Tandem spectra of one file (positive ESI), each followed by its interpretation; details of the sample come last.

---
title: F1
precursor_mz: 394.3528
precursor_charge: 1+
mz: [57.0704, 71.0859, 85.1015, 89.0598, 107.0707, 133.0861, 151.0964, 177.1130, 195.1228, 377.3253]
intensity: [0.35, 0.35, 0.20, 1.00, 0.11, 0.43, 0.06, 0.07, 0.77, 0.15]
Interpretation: Peaks explained: 195.1228 C8H19O5+, 151.0964 C6H15O4+, 107.0707 C4H11O3+, 85.1015 C6H13+, 71.0859 C5H11+, 57.0704 C4H9+. Likely formula C21H44O5 ([M+NH4]+, ion C21H48NO5+). Likely class: Organooxygen compounds. RT = 7.3 min.
Candidates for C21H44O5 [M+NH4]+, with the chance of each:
- 2-[2-[2-(2-tridecoxyethoxy)ethoxy]ethoxy]ethanol, CCCCCCCCCCCCCOCCOCCOCCOCCO (0.30)
- 2-[2-[2-[2-(11-methyldodecoxy)ethoxy]ethoxy]ethoxy]ethanol, CC(C)CCCCCCCCCCOCCOCCOCCOCCO (0.05)
- other (0.65)

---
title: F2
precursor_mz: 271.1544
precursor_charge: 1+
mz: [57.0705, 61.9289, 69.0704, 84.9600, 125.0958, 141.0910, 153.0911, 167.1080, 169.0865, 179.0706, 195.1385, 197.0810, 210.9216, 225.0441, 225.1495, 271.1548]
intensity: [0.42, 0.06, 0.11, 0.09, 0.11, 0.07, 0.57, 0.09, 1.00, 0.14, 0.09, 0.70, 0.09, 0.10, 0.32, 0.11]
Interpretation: Fragment formulas: 197.0810 C10H13O4+, 169.0865 C9H13O3+. Likely formula C14H22O5 ([M+H]+, ion C14H23O5+). RT = 4.4 min

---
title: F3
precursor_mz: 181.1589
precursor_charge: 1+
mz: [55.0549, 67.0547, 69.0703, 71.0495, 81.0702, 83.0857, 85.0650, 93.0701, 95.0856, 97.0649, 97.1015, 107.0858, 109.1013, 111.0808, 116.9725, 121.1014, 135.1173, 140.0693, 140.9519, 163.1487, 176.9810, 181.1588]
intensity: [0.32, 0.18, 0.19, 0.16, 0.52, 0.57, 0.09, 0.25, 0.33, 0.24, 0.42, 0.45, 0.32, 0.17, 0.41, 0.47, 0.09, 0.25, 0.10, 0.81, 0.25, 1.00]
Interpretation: Assigned ions: 163.1487 C12H19+, 83.0857 C6H11+. Composition C12H21O+; not identified further. RT = 4.7 min

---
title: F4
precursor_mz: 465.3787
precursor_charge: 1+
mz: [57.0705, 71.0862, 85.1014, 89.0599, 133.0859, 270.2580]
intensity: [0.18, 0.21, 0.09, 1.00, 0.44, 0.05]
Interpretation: Assigned ions: 85.1014 C6H13+, 71.0862 C5H11+, 57.0705 C4H9+. Likely formula C25H52O7 ([M+H]+, ion C25H53O7+). Likely class: Organooxygen compounds. RT = 7.5 min.
Candidates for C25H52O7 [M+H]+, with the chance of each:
- CCCCCCCCCCCCCOCCOCCOCCOCCOCCOCCO (0.30)
- CC(C)CCCCCCCCCCOCCOCCOCCOCCOCCOCCO (0.12)
- other (0.58)

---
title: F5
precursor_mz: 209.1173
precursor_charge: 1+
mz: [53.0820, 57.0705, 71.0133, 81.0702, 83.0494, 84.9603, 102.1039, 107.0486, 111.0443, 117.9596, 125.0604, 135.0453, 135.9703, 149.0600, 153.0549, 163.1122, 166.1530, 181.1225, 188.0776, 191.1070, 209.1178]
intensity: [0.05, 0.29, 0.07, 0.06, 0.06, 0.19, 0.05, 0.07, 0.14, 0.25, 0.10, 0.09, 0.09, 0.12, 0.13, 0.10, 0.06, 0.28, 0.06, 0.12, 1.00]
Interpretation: Main product ions: 181.1225 C11H17O2+, 153.0549 C8H9O3+, 111.0443 C6H7O2+, 57.0705 C4H9+. Composition C12H17O3+; not identified further. RT = 6.0 min

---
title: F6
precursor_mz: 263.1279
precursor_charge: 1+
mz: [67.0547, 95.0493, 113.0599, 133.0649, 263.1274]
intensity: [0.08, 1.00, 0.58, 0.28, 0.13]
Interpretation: Fragments: 113.0599 C6H9O2+, 95.0493 C6H7O+. Composition C15H19O4+; not identified further. RT = 5.8 min

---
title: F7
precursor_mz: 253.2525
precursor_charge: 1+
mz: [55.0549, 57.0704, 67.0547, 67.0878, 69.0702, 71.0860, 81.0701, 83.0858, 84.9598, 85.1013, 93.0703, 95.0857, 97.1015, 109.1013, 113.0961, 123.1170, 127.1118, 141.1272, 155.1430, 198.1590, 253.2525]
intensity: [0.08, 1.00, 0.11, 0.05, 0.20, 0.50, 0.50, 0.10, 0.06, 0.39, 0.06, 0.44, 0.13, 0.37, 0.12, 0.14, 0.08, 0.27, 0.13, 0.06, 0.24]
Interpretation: Assigned ions: 81.0701 C6H9+, 57.0704 C4H9+. Composition C17H33O+; not identified further. Likely class: Fatty Acyls. RT = 5.9 min

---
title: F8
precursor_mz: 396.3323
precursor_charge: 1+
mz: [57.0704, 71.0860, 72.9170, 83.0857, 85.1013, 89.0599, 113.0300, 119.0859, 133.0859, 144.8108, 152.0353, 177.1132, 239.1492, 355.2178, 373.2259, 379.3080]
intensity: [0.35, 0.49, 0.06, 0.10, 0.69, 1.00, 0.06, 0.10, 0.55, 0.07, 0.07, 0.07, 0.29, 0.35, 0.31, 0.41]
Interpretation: Fragments: 133.0859 C6H13O3+, 89.0599 C4H9O2+, 85.1013 C6H13+. Likely formula C20H42O6 ([M+NH4]+, ion C20H46NO6+). Likely class: Organooxygen compounds. RT = 6.0 min.
Candidates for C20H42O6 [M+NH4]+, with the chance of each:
- 2-[2-[2-[2-(2-decoxyethoxy)ethoxy]ethoxy]ethoxy]ethanol, CCCCCCCCCCOCCOCCOCCOCCOCCO (0.52)
- CCCCC(C)CCCCOCCOCCOCCOCCOCCO (0.06)
- CCCCCCC(C)CCOCCOCCOCCOCCOCCO (0.05)
- CC(C)CCCCCCCOCCOCCOCCOCCOCCO (0.04)
- CCCCCC(C)CCCOCCOCCOCCOCCOCCO (0.04)
- other (0.29)

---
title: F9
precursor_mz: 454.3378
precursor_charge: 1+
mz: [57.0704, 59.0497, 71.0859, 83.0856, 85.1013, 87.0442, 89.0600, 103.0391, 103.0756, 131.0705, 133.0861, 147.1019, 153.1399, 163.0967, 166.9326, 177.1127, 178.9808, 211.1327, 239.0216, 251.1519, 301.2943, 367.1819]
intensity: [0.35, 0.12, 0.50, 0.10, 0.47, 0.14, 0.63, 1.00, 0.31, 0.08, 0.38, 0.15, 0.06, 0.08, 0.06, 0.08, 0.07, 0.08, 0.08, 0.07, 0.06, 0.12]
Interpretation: Likely formula C22H44O8 ([M+NH4]+, ion C22H48NO8+). Likely class: Carboxylic acids and derivatives. RT = 6.1 min.
Candidates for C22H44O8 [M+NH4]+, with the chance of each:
- CCCCCCCCCCOCCOCCOCCOCCOCCOCC(=O)O (0.24)
- other (0.76)

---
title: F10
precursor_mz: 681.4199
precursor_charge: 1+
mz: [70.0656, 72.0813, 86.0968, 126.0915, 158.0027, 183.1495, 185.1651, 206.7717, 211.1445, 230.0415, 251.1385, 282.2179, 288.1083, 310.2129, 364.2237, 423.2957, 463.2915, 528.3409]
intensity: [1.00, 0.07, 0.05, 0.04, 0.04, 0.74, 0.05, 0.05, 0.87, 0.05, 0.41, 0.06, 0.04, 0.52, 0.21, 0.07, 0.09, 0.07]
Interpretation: Likely formula C33H56N6O9 ([M+H]+, ion C33H57N6O9+). Likely class: Carboxylic acids and derivatives. RT = 4.2 min

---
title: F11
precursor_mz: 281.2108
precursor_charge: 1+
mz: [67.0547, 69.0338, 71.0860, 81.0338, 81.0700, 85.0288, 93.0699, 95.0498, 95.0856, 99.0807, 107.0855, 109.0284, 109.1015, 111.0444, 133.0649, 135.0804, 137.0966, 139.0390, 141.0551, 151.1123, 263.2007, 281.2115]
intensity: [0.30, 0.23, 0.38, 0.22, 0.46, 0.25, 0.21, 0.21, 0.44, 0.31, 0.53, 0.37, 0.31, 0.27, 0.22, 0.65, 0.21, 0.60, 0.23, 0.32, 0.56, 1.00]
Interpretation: Fragments: 263.2007 C17H27O2+, 139.0390 C7H7O3+, 135.0804 C9H11O+. Composition C17H29O3+; not identified further. RT = 5.7 min

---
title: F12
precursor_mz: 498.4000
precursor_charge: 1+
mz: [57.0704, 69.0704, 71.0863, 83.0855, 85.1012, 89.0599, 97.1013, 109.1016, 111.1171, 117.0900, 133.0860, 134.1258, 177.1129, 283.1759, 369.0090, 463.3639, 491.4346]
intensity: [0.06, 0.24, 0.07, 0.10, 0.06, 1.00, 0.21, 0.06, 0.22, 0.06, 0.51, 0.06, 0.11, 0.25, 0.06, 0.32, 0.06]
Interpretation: Fragments: 463.3639 C25H51O7+, 133.0860 C6H13O3+, 89.0599 C4H9O2+. Likely formula C25H52O8 ([M+NH4]+, ion C25H56NO8+). RT = 5.2 min.
Candidates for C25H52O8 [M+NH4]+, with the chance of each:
- CCCCCCCCCCCC(O)COCCOCCOCCOCCOCCOCCO (in silico) (0.08)
- CCCCCCCCCCC(O)CCOCCOCCOCCOCCOCCOCCO (in silico) (0.05)
- other (0.87)

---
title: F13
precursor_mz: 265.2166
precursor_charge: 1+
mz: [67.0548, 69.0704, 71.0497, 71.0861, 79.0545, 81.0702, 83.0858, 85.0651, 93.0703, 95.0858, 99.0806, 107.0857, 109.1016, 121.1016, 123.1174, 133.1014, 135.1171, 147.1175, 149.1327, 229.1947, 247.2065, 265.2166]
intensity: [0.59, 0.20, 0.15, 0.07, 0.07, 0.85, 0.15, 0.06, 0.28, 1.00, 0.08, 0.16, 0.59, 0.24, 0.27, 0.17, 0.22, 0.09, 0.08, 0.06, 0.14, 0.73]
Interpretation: Main product ions: 95.0858 C7H11+, 81.0702 C6H9+. Composition C17H29O2+; not identified further. Likely class: Fatty Acyls. RT = 5.2 min

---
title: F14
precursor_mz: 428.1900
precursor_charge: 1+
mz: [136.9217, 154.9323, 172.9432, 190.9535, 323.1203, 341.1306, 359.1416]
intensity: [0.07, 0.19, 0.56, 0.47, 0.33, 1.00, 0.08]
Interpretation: Unassigned. RT = 5.8 min

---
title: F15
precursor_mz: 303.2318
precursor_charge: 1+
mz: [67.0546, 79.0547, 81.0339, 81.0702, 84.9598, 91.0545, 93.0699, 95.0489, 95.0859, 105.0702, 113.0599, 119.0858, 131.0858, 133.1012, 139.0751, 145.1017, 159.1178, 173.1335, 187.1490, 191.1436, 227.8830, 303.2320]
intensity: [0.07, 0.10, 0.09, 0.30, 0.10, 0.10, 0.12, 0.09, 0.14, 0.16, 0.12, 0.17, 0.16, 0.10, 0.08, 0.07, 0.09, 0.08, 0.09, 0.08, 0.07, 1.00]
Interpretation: Peaks explained: 119.0858 C9H11+, 81.0702 C6H9+. Composition C20H31O2+; not identified further. RT = 4.9 min

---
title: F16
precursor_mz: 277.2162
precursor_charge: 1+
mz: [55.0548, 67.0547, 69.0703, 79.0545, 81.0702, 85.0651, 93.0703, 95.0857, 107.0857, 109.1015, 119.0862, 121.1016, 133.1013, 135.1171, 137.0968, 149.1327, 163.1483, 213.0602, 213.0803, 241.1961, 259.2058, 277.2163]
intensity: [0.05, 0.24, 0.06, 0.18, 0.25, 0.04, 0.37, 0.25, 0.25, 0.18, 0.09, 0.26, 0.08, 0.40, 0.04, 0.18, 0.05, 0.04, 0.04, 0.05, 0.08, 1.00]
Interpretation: Main product ions: 135.1171 C10H15+, 93.0703 C7H9+. C18H30O3, seen as [M+H-H2O]+: FA 18:3;O. Compound class: fatty acid. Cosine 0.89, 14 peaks. RT = 4.9 min

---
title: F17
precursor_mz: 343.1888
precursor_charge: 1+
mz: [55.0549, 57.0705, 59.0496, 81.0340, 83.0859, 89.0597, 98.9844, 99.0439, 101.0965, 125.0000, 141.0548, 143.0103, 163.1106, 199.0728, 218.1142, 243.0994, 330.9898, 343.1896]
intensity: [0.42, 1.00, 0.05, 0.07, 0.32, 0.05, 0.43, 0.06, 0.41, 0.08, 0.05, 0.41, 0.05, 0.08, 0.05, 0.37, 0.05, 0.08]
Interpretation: Main product ions: 143.0103 C2H8O5P+, 98.9844 H4O4P+, 57.0705 C4H9+, 55.0549 C4H7+. Likely formula C14H31O7P ([M+H]+, ion C14H32O7P+). Likely class: Organic phosphoric acids and derivatives. RT = 4.7 min.
Candidates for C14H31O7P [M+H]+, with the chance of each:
- bis(2-butoxyethyl) 2-hydroxyethyl phosphate, CCCCOCCOP(=O)(OCCO)OCCOCCCC (0.30)
- CCCCOCCOCCOP(=O)(O)OCCOCCCC (in silico) (0.11)
- other (0.59)

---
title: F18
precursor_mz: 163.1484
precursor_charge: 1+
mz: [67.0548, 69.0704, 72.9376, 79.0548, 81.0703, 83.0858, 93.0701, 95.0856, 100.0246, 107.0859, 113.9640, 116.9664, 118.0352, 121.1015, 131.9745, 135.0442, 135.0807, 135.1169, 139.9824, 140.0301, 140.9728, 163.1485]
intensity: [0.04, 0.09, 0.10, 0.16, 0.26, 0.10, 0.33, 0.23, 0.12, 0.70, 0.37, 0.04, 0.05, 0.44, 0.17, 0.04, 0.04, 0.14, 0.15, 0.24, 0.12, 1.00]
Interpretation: Main product ions: 121.1015 C9H13+, 107.0859 C8H11+. Composition C12H19+; not identified further. RT = 4.7 min

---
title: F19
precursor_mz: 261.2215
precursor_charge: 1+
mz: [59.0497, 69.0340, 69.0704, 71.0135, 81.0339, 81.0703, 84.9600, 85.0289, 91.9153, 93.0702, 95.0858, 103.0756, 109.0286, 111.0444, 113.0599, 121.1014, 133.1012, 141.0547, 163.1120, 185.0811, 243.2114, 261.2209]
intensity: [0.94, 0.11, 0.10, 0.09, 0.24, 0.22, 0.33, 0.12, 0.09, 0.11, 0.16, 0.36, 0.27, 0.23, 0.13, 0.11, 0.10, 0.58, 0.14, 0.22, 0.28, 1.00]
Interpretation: Assigned ions: 243.2114 C18H27+, 81.0339 C5H5O+, 59.0497 C3H7O+. Composition C18H29O+; not identified further. RT = 5.3 min

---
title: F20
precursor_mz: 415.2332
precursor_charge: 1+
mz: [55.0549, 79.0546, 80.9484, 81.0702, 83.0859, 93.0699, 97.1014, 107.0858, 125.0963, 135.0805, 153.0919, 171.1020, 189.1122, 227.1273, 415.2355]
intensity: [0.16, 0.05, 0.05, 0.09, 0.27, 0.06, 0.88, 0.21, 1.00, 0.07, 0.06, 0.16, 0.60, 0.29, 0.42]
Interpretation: Assigned ions: 189.1122 C9H17O4+, 125.0963 C8H13O+, 97.1014 C7H13+. Composition C21H35O8+; not identified further. RT = 4.6 min

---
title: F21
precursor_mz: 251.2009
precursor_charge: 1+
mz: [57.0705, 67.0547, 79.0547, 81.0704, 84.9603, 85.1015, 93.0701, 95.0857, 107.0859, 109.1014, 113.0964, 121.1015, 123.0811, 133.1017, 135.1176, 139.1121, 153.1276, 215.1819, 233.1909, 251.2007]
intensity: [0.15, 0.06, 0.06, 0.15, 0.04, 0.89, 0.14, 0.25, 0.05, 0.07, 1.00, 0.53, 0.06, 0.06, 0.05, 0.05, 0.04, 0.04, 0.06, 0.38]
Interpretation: Assigned ions: 113.0964 C7H13O+, 85.1015 C6H13+. Composition C16H27O2+; not identified further. RT = 5.1 min

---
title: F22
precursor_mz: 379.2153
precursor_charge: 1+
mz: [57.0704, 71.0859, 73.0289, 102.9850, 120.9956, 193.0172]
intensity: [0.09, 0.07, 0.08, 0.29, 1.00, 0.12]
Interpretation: Likely formula C18H34O6S ([M+H]+, ion C18H35O6S+). Likely class: Carboxylic acids and derivatives. RT = 7.0 min.
Candidates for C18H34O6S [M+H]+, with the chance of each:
- CCCCCCCCCCCCOC(=O)CCS(=O)(=O)CCC(=O)O (in silico) (0.22)
- other (0.78)

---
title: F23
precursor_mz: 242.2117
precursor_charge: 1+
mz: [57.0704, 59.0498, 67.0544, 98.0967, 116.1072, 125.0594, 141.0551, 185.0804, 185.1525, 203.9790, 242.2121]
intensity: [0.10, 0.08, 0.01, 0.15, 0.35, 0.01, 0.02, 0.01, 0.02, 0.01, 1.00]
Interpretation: Fragments: 116.1072 C6H14NO+, 98.0967 C6H12N+. Composition C14H28NO2+; not identified further. RT = 4.4 min

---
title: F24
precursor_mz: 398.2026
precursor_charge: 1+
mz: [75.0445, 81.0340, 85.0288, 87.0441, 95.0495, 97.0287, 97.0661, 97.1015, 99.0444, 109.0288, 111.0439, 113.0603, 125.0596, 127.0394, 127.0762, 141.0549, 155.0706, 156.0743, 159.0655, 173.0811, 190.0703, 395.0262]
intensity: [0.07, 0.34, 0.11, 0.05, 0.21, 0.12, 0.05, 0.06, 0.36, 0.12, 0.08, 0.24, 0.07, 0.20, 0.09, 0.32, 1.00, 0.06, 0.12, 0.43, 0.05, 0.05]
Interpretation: Main product ions: 173.0811 C8H13O4+, 155.0706 C8H11O3+. Likely formula C16H28O10 ([M+NH4]+, ion C16H32NO10+). RT = 4.9 min

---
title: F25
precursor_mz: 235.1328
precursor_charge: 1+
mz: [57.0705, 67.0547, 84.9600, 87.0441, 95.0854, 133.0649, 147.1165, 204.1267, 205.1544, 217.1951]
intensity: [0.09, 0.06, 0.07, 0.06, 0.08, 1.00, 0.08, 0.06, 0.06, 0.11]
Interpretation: Peaks explained: 147.1165 C11H15+, 133.0649 C9H9O+, 95.0854 C7H11+, 57.0705 C4H9+. Composition C14H19O3+; not identified further. RT = 6.5 min

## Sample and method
Sample origin: Homo sapiens
Mass spectrometer: Q Exactive
Preparation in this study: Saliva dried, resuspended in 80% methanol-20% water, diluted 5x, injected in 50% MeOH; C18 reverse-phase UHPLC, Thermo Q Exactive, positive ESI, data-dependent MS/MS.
Material: saliva
Time: 10:00 h
Extract: 80% methanol
Study: SEED - Saliva Dataset
